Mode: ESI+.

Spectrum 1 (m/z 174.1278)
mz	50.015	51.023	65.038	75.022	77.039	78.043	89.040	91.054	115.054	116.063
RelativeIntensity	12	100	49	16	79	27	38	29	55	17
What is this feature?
Composition C12H16N+; not identified further. Observed at 2.4 min.
Peaks: 51.023 C4H3+; 65.038 C5H5+; 77.039 C6H5+; 89.040 C7H5+; 91.054 C7H7+; 115.054 C9H7+

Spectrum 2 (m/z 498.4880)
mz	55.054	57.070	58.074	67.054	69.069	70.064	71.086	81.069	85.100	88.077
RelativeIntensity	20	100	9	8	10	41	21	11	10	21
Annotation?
Composition C31H64NO3+; not identified further. Observed at 2.7 min.
Peaks: 55.054 C4H7+; 57.070 C4H9+; 67.054 C5H7+; 69.069 C5H9+; 71.086 C5H11+; 81.069 C6H9+; 85.100 C6H13+

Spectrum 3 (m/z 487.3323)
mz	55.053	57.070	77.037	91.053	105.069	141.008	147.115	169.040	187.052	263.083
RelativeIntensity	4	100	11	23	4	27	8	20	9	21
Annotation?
Composition C30H48O3P+; not identified further. Observed at 3.1 min.
Peaks: 55.053 C4H7+; 57.070 C4H9+; 77.037 C6H5+; 91.053 C7H7+; 105.069 C8H9+

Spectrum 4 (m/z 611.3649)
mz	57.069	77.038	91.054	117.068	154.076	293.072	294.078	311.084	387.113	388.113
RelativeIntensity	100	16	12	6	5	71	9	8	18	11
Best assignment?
Likely formula C40H51O3P ([M+H]+, ion C40H52O3P+). Observed at 3.3 min.
Ranked candidates for C40H51O3P [M+H]+: CC(C)(C)c1ccc(OP(=O)(Oc2ccc(C(C)(C)C)cc2C(C)(C)C)c2ccc(-c3ccccc3)cc2)c(C(C)(C)C)c1 (0.07); CC(C)(C)c1ccc(OP(Oc2ccccc2-c2ccccc2)Oc2ccc(C(C)(C)C)cc2C(C)(C)C)c(C(C)(C)C)c1 (in silico) (0.05); CC(C)(C)c1ccc(OP(Oc2ccc(-c3ccccc3)cc2)Oc2ccc(C(C)(C)C)cc2C(C)(C)C)c(C(C)(C)C)c1 (in silico) (0.03); none of these (0.85)
Peaks: 57.069 C4H9+; 77.038 C6H5+; 91.054 C7H7+; 117.068 C9H9+; 387.113 C24H20O3P+

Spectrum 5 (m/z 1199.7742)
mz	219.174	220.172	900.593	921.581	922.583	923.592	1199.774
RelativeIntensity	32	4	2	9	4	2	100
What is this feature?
Best structure, with high confidence: Antioxidant 1010, CC(C)(C)c1cc(CCC(=O)OCC(COC(=O)CCc2cc(C(C)(C)C)c(O)c(C(C)(C)C)c2)(COC(=O)CCc2cc(C(C)(C)C)c(O)c(C(C)(C)C)c2)COC(=O)CCc2cc(C(C)(C)C)c(O)c(C(C)(C)C)c2)cc(C(C)(C)C)c1O (C73H108O12, [M+Na]+). Observed at 3.3 min.
Ranked candidates for C73H108O12 [M+Na]+: Antioxidant 1010, CC(C)(C)c1cc(CCC(=O)OCC(COC(=O)CCc2cc(C(C)(C)C)c(O)c(C(C)(C)C)c2)(COC(=O)CCc2cc(C(C)(C)C)c(O)c(C(C)(C)C)c2)COC(=O)CCc2cc(C(C)(C)C)c(O)c(C(C)(C)C)c2)cc(C(C)(C)C)c1O (0.92); none of these (0.08)
Peaks: 219.174 C15H23O+ (*Cc1cc(C(C)(C)C)c(O)c(C(C)(C)C)c1); 1199.774 precursor

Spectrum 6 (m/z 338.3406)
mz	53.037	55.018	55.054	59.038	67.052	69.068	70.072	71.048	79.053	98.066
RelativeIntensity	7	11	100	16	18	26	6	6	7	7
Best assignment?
Composition C22H44NO+; not identified further. Observed at 3.5 min.
Peaks: 53.037 C4H5+; 55.018 C3H3O+; 55.054 C4H7+; 67.052 C5H7+; 69.068 C5H9+; 71.048 C4H7O+; 79.053 C6H7+

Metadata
Organism or sample type: Antarctic bacteria
Instrument: Agilent QTOF
Medium: CGA
Treatment: lipopolysaccharide (LPS)
Dataset: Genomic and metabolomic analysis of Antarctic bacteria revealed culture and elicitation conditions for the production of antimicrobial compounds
